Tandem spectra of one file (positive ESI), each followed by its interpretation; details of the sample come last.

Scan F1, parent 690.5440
	(184.0735 100) (C5H15NO4P+)
The ion is C38H77NO7P+.

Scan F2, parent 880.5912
	(113.9083 7)
	(128.8324 8)
	(171.1819 8)
	(174.9412 7)
	(414.4743 8)
	(603.5353 100) (C39H71O4+)
	(680.9473 8)
	(710.3015 8)
	(760.7956 9)
	(878.8102 9)
Level 3: PI 36:2 | C45H83O13P | [M+NH4]+. Only the total of carbons and double bonds is known.

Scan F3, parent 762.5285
	(81.0699 4) (C6H9+)
	(95.0858 6) (C7H11+)
	(184.0731 46)
	(261.8646 5)
	(351.4343 4)
	(577.5184 100) (C37H69O4+)
	(623.1588 4)
Level 3: PS 34:1 | C40H76NO10P | [M+H]+.

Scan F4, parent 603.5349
	(67.0545 12) (C5H7+)
	(69.0701 16) (C5H9+)
	(81.0700 21) (C6H9+)
	(83.0857 19) (C6H11+)
	(95.0856 31) (C7H11+)
	(97.1013 18) (C7H13+)
	(109.1013 16) (C8H13+)
	(121.1014 12) (C9H13+)
	(265.2527 16) (C18H33O+)
	(603.5352 100) (precursor)
The ion is C39H71O4+. Likely class: Glycerolipids.

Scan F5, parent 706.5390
	(184.0735 100) (C5H15NO4P+)
	(706.5392 3) (precursor)
Lipid PC 30:0 (C38H76NO8P, [M+H]+); chains and positions are not fixed.

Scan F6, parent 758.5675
	(86.0966 2)
	(184.0735 100) (C5H15NO4P+)
	(758.5713 3) (precursor)
Likely formula C42H80NO8P ([M+H]+, ion C42H81NO8P+). Likely class: Glycerophospholipids.

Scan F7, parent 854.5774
	(66.9545 4)
	(87.9770 5)
	(189.2092 5)
	(192.2227 5)
	(341.3045 17) (C21H41O3+)
	(577.5189 100) (C37H69O4+)
Fragments are those of a phosphatidylinositol. Mass fits PI 34:1, C43H81O13P, as [M+NH4]+.

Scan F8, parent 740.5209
	(81.0699 3)
	(93.0702 4)
	(95.0856 4)
	(107.0857 3)
	(184.0735 100) (C5H15NO4P+)
	(185.0764 4)
	(337.2744 3)
	(339.2890 11) (C21H39O3+)
	(599.4152 3)
	(599.5045 62) (C39H67O4+)
The ion is C41H75NO8P+. Likely class: Glycerophospholipids.

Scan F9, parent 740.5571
	(67.0545 3)
	(93.0702 3)
	(95.0854 3)
	(121.1016 2)
	(163.1476 3)
	(184.0735 100) (C5H15NO4P+)
	(337.2726 3)
	(339.2892 15) (C21H39O3+)
	(551.5028 4)
	(599.5046 75) (C39H67O4+)
[M+H]+ of PC O-34:4, C42H78NO7P (rule-based lipid annotation). Only the total of carbons and double bonds is known.

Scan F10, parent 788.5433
	(81.0700 3)
	(83.0857 3)
	(95.0856 3)
	(97.1014 3)
	(109.1010 2)
	(135.1171 2)
	(184.0736 9)
	(265.2528 12) (C18H33O+)
	(339.2888 3)
	(603.5353 100) (C39H71O4+)
Lipid: PS 36:2 (C42H78NO10P, [M+H]+).

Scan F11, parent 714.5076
	(59.0492 3)
	(95.0856 4) (C7H11+)
	(121.1013 4)
	(177.1651 3)
	(184.0736 35) (C5H15NO4P+)
	(285.2418 17) (C17H33O3+)
	(313.2721 22)
	(424.7893 3)
	(573.4875 100) (C37H65O4+)
	(696.1552 3)
The ion is C39H73NO8P+. Likely class: Glycerophospholipids.

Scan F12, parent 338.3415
	(69.0701 12) (C5H9+)
	(81.0699 15) (C6H9+)
	(83.0856 22) (C6H11+)
	(95.0856 16) (C7H11+)
	(97.1013 28) (C7H13+)
	(111.1170 16) (C8H15+)
	(135.1170 15) (C10H15+)
	(303.3045 29) (C22H39+)
	(321.3154 35) (C22H41O+)
	(338.3419 100) (precursor)
FA 22:1 amide, C22H43NO, [M+H]+ (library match).

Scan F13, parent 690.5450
	(51.0795 3)
	(60.9993 3)
	(82.9606 3)
	(184.0735 100) (C5H15NO4P+)
	(246.7465 4)
	(379.4475 4)
	(401.8176 3)
	(599.4927 5)
ether phosphatidylcholine; PC O-30:1; C38H76NO7P; [M+H]+.

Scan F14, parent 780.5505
	(86.0965 30) (C5H12N+)
	(146.9818 100) (C2H5NaO4P+)
	(184.0739 13)
	(410.7455 3)
	(492.8046 3)
	(575.5038 30)
	(597.4861 90)
	(640.2100 3)
	(721.4778 50) (C39H71NaO8P+)
	(780.5532 40) (precursor)
Likely formula C42H80NO8P ([M+Na]+, ion C42H80NNaO8P+).

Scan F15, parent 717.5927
	(184.0735 100) (C5H15NO4P+)
Likely formula C40H81N2O6P ([M+H]+, ion C40H82N2O6P+). Likely class: Sphingolipids.

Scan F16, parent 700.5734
	(252.2688 9) (C17H34N+)
	(264.2689 100) (C18H34N+)
	(282.2799 7) (C18H36NO+)
	(502.4987 10) (C34H64NO+)
	(520.5078 18) (C34H66NO2+)
	(543.7399 2)
	(682.5586 9)
Lipid: HexCer 18:1;O2/16:0 (C40H77NO8, [M+H]+).

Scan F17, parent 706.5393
	(184.0736 100) (C5H15NO4P+)
	(185.0771 8)
Likely formula C38H76NO8P ([M+H]+, ion C38H77NO8P+). Likely class: Glycerophospholipids.

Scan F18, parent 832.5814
	(86.0973 4) (C5H12N+)
	(184.0735 100) (C5H15NO4P+)
	(285.8386 4)
	(501.2206 5)
	(514.6851 5)
	(515.3062 4)
	(541.3527 5)
	(575.7164 5)
	(745.4731 20)
	(745.8481 5)
PC 40:7, C48H82NO8P, [M+H]+; phosphatidylcholine by its class-specific fragments.

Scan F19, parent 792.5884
	(184.0735 100) (C5H15NO4P+)
	(603.5357 17) (C39H71O4+)
	(650.5183 5)
	(651.5263 28)
Level 3: PC O-38:6 | C46H82NO7P | [M+H]+.

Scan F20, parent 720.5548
	(184.0735 100) (C5H15NO4P+)
	(185.0775 4)
	(186.0778 2)
	(720.5558 3) (precursor)
Lipid PC 31:0 (C39H78NO8P, [M+H]+); chains and positions are not fixed.

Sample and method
Species: Homo sapiens
Acquired on: Thermo Q Exactive Orbitrap
Study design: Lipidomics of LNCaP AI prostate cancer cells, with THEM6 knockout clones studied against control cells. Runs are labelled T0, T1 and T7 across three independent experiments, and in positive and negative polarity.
Strain: LNCaP AI
Material: LNCaP AI cells
Extract: butanol-methanol (1:1)
Method: positive polarity, reversed-phase C18
Sample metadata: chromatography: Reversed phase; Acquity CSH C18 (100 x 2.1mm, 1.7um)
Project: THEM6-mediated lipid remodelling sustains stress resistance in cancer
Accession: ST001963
